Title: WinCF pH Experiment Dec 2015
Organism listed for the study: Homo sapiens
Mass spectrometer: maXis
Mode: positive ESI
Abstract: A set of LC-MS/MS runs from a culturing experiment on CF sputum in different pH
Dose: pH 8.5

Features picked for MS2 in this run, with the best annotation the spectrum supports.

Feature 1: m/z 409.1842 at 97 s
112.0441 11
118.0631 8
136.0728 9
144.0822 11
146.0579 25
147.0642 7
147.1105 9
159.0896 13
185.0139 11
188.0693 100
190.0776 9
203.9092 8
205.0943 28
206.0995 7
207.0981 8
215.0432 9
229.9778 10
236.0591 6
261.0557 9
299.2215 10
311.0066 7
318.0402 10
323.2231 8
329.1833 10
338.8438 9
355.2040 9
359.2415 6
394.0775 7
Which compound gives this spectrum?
Likely formula C22H24N4O4 ([M+H]+, ion C22H25N4O4+). (p = 0.94).
Annotated peaks: 215.0432 C11H7N2O3+ | 188.0693 C11H10NO2+

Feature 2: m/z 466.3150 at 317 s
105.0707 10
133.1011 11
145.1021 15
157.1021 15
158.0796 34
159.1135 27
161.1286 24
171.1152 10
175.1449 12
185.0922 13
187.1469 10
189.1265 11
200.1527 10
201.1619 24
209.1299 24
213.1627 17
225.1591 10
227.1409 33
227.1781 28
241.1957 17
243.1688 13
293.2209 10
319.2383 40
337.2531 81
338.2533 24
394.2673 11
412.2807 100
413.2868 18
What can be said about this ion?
The ion is C26H44NO6+. Class: Steroids and steroid derivatives. May be an in-source fragment. (p = 1.00).
Annotated peaks: 394.2673 C23H38O5+• | 338.2533 C16H36NO6+ | 337.2531 C24H33O+ | 241.1957 C18H25+ | 227.1781 C17H23+ | 227.1409 C16H19O+ | 213.1627 C16H21+ | 201.1619 C15H21+ | 189.1265 C13H17O+ | 187.1469 C14H19+ | 171.1152 C13H15+ | 158.0796 C7H12NO3+ | 133.1011 C10H13+

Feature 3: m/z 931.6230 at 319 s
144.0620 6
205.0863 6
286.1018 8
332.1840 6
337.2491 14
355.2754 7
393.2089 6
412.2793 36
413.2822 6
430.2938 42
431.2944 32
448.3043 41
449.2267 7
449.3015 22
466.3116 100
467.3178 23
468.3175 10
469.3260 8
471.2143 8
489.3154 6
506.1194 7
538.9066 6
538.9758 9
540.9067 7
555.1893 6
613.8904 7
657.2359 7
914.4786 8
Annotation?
The ion is C52H87N2O12+. Class: Steroids and steroid derivatives. (p = 1.00).
Annotated peaks: 448.3043 C26H42NO5+ | 431.2944 C30H39O2+ | 430.2938 C26H40NO4+ | 393.2089 C18H33O9+ | 355.2754 C23H35N2O+ | 332.1840 C19H26NO4+ | 205.0863 C12H13O3+

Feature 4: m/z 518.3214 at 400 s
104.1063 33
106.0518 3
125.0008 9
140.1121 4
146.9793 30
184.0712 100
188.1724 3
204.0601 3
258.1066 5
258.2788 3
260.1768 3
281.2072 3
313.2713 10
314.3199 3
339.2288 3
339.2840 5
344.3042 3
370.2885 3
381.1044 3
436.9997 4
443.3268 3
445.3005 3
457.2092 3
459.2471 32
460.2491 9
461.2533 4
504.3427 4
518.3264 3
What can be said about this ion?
The ion is C24H50NNaO7P+. Class: Glycerophospholipids. (p = 0.97).
Annotated peaks: 459.2471 C21H41NaO7P+ | 339.2840 C19H40NaO3+ | 313.2713 C19H37O3+ | 104.1063 C5H14NO+

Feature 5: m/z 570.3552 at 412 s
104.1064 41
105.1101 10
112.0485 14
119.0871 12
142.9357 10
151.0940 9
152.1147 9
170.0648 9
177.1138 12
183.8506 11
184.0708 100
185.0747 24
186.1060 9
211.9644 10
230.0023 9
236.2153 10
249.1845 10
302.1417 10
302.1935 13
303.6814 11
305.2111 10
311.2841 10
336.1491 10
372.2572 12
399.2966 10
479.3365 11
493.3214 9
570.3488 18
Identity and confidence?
[M+H]+ of LPC 22:5, C30H52NO7P (rule-based lipid annotation). The chain is known only by its carbons and double bonds.
Annotated peaks: 570.3488 precursor | 336.1491 C18H25O4P+• | 305.2111 C19H29O3+ | 249.1845 C16H25O2+ | 104.1064 C5H14NO+

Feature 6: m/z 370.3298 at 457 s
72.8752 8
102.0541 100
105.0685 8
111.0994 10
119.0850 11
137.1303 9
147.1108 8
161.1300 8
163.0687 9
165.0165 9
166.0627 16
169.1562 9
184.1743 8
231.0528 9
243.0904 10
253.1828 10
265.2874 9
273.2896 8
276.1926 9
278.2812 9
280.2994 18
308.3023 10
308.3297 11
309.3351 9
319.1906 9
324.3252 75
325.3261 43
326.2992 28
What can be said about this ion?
The ion is C22H44NO3+. (p = 0.96).
Annotated peaks: 324.3252 C21H42NO+ | 308.3297 C21H42N+ | 280.2994 C19H38N+ | 278.2812 C19H36N+ | 265.2874 C19H37+ | 119.0850 C9H11+ | 105.0685 C8H9+ | 102.0541 C4H8NO2+

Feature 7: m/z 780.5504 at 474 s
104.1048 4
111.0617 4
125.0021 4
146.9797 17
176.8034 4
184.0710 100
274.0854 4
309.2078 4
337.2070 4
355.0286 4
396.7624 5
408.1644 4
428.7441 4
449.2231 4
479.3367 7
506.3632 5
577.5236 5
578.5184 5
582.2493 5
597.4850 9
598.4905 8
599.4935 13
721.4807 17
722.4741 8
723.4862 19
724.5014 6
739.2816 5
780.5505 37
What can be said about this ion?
The ion is C44H79NO8P+. Class: Glycerophospholipids. (p = 0.98).
Annotated peaks: 780.5505 precursor | 722.4741 C40H69NO8P+ | 721.4807 C41H70O8P+ | 598.4905 C35H69NO4P+

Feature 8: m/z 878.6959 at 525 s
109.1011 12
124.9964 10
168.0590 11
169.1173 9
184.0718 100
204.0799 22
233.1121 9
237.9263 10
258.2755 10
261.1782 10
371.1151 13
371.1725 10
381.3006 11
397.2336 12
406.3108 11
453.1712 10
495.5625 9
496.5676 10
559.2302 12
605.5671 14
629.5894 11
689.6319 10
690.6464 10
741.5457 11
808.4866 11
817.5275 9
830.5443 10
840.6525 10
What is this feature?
[M+H]+ of PC O-44:5, C52H96NO7P (rule-based lipid annotation). Only the total of carbons and double bonds is known.
Annotated peaks: 690.6464 C41H89NO4P+ | 605.5671 C43H73O+ | 406.3108 C28H40NO+ | 204.0799 C15H10N+ | 109.1011 C8H13+

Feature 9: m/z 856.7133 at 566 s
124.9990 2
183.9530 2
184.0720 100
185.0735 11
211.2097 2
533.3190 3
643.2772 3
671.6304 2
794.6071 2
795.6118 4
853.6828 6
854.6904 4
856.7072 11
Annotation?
[M+H]+ of PC O-42:2, C50H98NO7P (rule-based lipid annotation). Only the total of carbons and double bonds is known.

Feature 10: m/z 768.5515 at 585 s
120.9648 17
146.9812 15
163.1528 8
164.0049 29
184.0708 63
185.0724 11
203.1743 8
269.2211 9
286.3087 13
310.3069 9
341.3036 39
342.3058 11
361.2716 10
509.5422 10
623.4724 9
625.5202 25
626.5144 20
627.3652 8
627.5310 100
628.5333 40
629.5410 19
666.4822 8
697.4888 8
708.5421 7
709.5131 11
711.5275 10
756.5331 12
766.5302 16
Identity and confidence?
The ion is C43H79NO8P+. Class: Glycerophospholipids. (p = 0.98).
Annotated peaks: 711.5275 C41H76O7P+ | 709.5131 C41H74O7P+ | 697.4888 C43H70O5P+ | 666.4822 C38H69NO6P+ | 627.5310 C41H71O4+ | 626.5144 C40H68NO4+ | 625.5202 C41H69O4+ | 361.2716 C23H37O3+ | 341.3036 C21H41O3+ | 286.3087 C18H40NO+
